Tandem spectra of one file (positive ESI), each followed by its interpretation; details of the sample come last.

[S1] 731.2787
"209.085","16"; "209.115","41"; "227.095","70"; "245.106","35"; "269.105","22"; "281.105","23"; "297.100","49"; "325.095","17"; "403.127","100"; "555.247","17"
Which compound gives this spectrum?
No confident match or formula. Retention 3.2 min.

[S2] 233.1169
"81.070","16" [C6H9+]; "93.070","15" [C7H9+]; "97.065","17" [C6H9O+]; "137.060","100" [C8H9O2+ loss of C6H8O]; "186.091","17"; "189.091","62" [C12H13O2+ loss of C2H4O]; "191.107","22" [C12H15O2+ loss of C2H2O]; "193.062","18"; "215.107","55" [C14H15O2+ loss of H2O]; "233.117","56" [C14H17O3+ (precursor)]
Which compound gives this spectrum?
The ion is C14H17O3+. Estimated probability 1.00. Retention 3.2 min.

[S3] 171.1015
"55.055","97" [C4H7+]; "69.070","21" [C5H9+]; "79.054","21" [C6H7+ loss of C3H8O3]; "81.070","22" [C6H9+ loss of C3H6O3]; "83.086","66" [C6H11+ loss of C3H4O3]; "93.070","38" [C7H9+ loss of C2H6O3]; "97.101","100" [C7H13+ loss of C2H2O3]; "107.086","86" [C8H11+ loss of CH2O2 + H2O]; "125.096","26" [C8H13O+ loss of CH2O2]; "135.117","43"
What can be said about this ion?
The ion is C9H15O3+. Class: Lactones. Estimated probability 1.00. Retention 3.2 min.

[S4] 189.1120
"55.018","10" [C3H3O+]; "55.055","22" [C4H7+]; "81.070","8" [C6H9+]; "83.086","28" [C6H11+]; "97.101","87" [C7H13+ loss of C2H4O4]; "107.085","20" [C8H11+ loss of CH6O4]; "125.096","100" [C8H13O+ loss of CH2O2 + H2O]; "143.086","9"; "161.096","9"; "189.112","26" [C9H17O4+ (precursor)]
Which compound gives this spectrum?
Putatively Azelaic acid (C9H16O4, [M+H]+): C(CCCCC(=O)O)CCC(=O)O. Belongs to Lipids and lipid-like molecules / Fatty Acyls. Retention 3.2 min.

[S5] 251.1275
"137.060","100" [C8H9O2+]; "149.096","13" [C10H13O+]; "187.112","19" [C13H15O+ loss of CH2O2 + H2O]; "189.091","15" [C12H13O2+ loss of C2H6O2]; "191.107","28" [C12H15O2+ loss of C2H4O2]; "193.086","17" [C11H13O3+ loss of C3H6O]; "205.121","12"; "215.107","28" [C14H15O2+ loss of 2 H2O]; "233.117","48" [C14H17O3+ loss of H2O]; "251.124","22"
Identity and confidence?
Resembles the [M+H-H2O]+ spectrum of artemisinin (CC1CCC2C(C)C(=O)OC3OC4(C)CCC1C32OO4, m/z 265.1434); the precursor differs by -CH2. (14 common, 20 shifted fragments) That gives C14H19O4+. The formula is firmer than the structure. Retention 3.2 min.

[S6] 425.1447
"85.028","38" [C4H5O2+]; "141.018","35" [C6H5O4+]; "165.055","30" [C9H9O3+]; "180.102","86"; "189.091","29" [C12H13O2+]; "195.138","46" [C12H19O2+]; "203.107","58" [C13H15O2+]; "207.102","100" [C12H15O3+]; "231.102","41" [C14H15O3+]; "249.112","36" [C14H17O4+]
Annotation?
The ion is C20H25O10+. Estimated probability 0.91. Retention 3.2 min.

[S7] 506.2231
"67.055","12" [C5H7+]; "81.070","57" [C6H9+]; "85.028","7" [C4H5O2+]; "123.117","100" [C9H15+]; "124.120","4"; "141.018","12" [C6H5O4+]; "151.112","18" [C10H15O+]; "162.076","8" [C6H12NO4+]; "203.110","8"; "327.143","45" [C16H23O7+]
What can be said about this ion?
Ion formula probably C22H36NO12+. Estimated probability 0.59. Retention 3.2 min.

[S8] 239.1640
"81.070","31" [C6H9+]; "87.044","37" [C4H7O2+]; "95.085","39" [C7H11+]; "103.039","63" [C4H7O3+]; "103.075","100" [C5H11O2+]; "119.085","41" [C9H11+]; "161.132","31" [C12H17+ loss of C2H6O3]; "193.159","50" [C13H21O+ loss of CH2O2]; "203.143","30" [C14H19O+ loss of 2 H2O]; "221.154","66" [C14H21O2+ loss of H2O]
What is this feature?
Likely formula C14H22O3 ([M+H]+, ion C14H23O3+). Estimated probability 0.84. Retention 3.2 min.

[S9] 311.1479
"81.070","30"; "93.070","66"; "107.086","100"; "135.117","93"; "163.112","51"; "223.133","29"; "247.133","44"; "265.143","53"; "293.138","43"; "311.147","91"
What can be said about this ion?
Not annotated. Retention 3.3 min.

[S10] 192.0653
"105.057","25" [C7H7N+•]; "116.049","100" [C8H6N+ loss of C2H4O3]; "117.057","68" [C8H7N+•]; "132.044","30" [C8H6NO+ loss of C2H4O2]; "133.052","72" [C8H7NO+•]; "134.061","7" [C8H8NO+ loss of C2H2O2]; "148.076","76" [C9H10NO+ loss of CO2]; "174.055","10" [C10H8NO2+ loss of H2O]; "177.042","7"; "192.065","40" [C10H10NO3+ (precursor)]
What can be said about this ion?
The ion is C10H10NO3+. Class: Indoles and derivatives. Estimated probability 1.00. Retention 3.3 min.

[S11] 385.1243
"85.028","2"; "116.049","12" [C8H6N+]; "117.057","4"; "133.052","6"; "148.076","16" [C9H10NO+]; "174.055","8" [C10H8NO2+]; "191.143","6" [C13H19O+]; "192.065","100" [C10H10NO3+]; "193.069","6"; "209.153","4"
Which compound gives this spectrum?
Likely formula C16H17NO9 ([M+NH4]+, ion C16H21N2O9+). Class: Organooxygen compounds. Estimated probability 0.99. Retention 3.3 min.
Structure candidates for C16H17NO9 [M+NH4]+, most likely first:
  COn1cc(C(=O)OC2OC(C(=O)O)C(O)C(O)C2O)c2ccccc21 (in silico) 0.12
  none of these 0.88

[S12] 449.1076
"85.028","5" [C4H5O2+]; "93.070","3"; "141.018","3"; "147.044","16" [C9H7O2+]; "149.133","6"; "153.018","26" [C7H5O4+]; "171.029","7" [C7H7O5+]; "219.138","3"; "273.075","100" [C15H13O5+]; "274.079","8"
What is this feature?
The ion is C21H21O11+. Class: Flavonoids. Estimated probability 0.98. Retention 3.3 min.

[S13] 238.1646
"55.055","8" [C4H7+]; "57.070","9" [C4H9+]; "59.050","11" [C3H7O+]; "87.044","20" [C4H7O2+]; "101.096","11" [C6H13O+]; "103.039","61" [C4H7O3+]; "103.075","100" [C5H11O2+]; "107.070","11" [C4H11O3+]; "119.070","14" [C5H11O3+]; "221.138","8" [C10H21O5+ loss of NH3]
What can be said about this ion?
Likely formula C10H20O5 ([M+NH4]+, ion C10H24NO5+). Class: Carboxylic acids and derivatives. Estimated probability 0.92. Retention 3.3 min.
Structure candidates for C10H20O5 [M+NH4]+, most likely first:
  2-[2-(2-butoxyethoxy)ethoxy]acetic acid, CCCCOCCOCCOCC(=O)O 0.42
  none of these 0.58

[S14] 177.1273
"79.054","23" [C6H7+ loss of C6H10O]; "81.070","25" [C6H9+ loss of C6H8O]; "93.070","46" [C7H9+ loss of C5H8O]; "107.086","32" [C8H11+ loss of C4H6O]; "121.101","24" [C9H13+ loss of C3H4O]; "130.065","31"; "133.101","24" [C10H13+ loss of C2H4O]; "149.133","40" [C11H17+ loss of CO]; "159.117","28" [C12H15+ loss of H2O]; "177.127","100" [C12H17O+ (precursor)]
Identity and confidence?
The ion is C12H17O+. Estimated probability 1.00. Retention 3.3 min.

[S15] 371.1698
"71.086","16" [C5H11+]; "79.054","15" [C6H7+]; "81.070","19" [C6H9+]; "85.028","18" [C4H5O2+]; "93.070","30" [C7H9+]; "99.080","22" [C6H11O+]; "107.085","24" [C8H11+]; "121.101","14" [C9H13+]; "149.133","100" [C11H17+]; "177.127","11" [C12H17O+]
Identity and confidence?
The ion is C18H27O8+. Another ion of the same compound would help confirm this. Estimated probability 0.97. Retention 3.3 min.

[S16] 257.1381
"81.070","40" [C6H9+]; "99.044","43" [C5H7O2+]; "119.086","43" [C9H11+]; "125.060","63" [C7H9O2+]; "161.096","39" [C11H13O+ loss of C2H8O4]; "175.112","48" [C12H15O+ loss of CH6O4]; "179.107","100" [C11H15O2+ loss of C2H6O3]; "193.122","43" [C12H17O2+ loss of CH2O2 + H2O]; "221.118","62" [C13H17O3+ loss of 2 H2O]; "221.153","36"
Which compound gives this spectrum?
The ion is C13H21O5+. Estimated probability 0.99. Retention 3.3 min.

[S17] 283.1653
"84.044","21" [C4H6NO+]; "95.085","23" [C7H11+]; "119.085","17" [C9H11+]; "129.066","42" [C5H9N2O2+]; "130.050","100" [C5H8NO3+]; "137.096","26" [C9H13O+]; "147.076","51" [C5H11N2O3+]; "154.123","14" [C9H16NO+]; "219.102","17" [C13H15O3+ loss of CH8N2O]; "283.165","28" [C14H23N2O4+ (precursor)]
What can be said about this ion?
The ion is C14H23N2O4+. Class: Carboxylic acids and derivatives. Estimated probability 0.99. Retention 3.4 min.

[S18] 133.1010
"55.055","3"; "56.965","2"; "77.013","6"; "86.018","4"; "86.097","3"; "91.054","35" [C7H7+ loss of C3H6]; "105.070","100" [C8H9+ loss of C2H4]; "106.073","6"; "131.086","4"; "133.101","84" [C10H13+ (precursor)]
Identity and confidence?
The ion is C10H13+. Estimated probability 1.00. Co-elutes with S14, which gives this ion as a fragment: possibly formed in the source. Retention 3.4 min.

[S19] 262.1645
"121.101","40" [C9H13+]; "129.055","21" [C6H9O3+]; "131.085","10" [C10H11+]; "149.096","30" [C10H13O+]; "167.107","65" [C10H15O2+ loss of C2H9NO3]; "185.117","41" [C10H17O3+ loss of C2H7NO2]; "191.107","26" [C12H15O2+ loss of H9NO3]; "203.107","33"; "209.117","51" [C12H17O3+ loss of 2 H2O + NH3]; "227.128","100" [C12H19O4+ loss of H2O + NH3]
What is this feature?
Likely formula C12H20O5 ([M+NH4]+, ion C12H24NO5+). Estimated probability 1.00. Retention 3.4 min.

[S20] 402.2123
"85.028","31" [C4H5O2+]; "109.065","70" [C7H9O+]; "109.101","17" [C8H13+]; "133.101","26" [C10H13+]; "135.080","31" [C9H11O+]; "145.101","16" [C11H13+]; "173.132","38" [C13H17+]; "191.107","38" [C12H15O2+]; "191.143","100" [C13H19O+]; "209.154","53" [C13H21O2+]
Annotation?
The ion is C19H32NO8+. Estimated probability 0.91. Retention 3.4 min.

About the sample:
Species: Homo sapiens
Acquired on: Q Exactive
Run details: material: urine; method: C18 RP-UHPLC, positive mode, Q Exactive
Study: IIN - Seed Urine Data
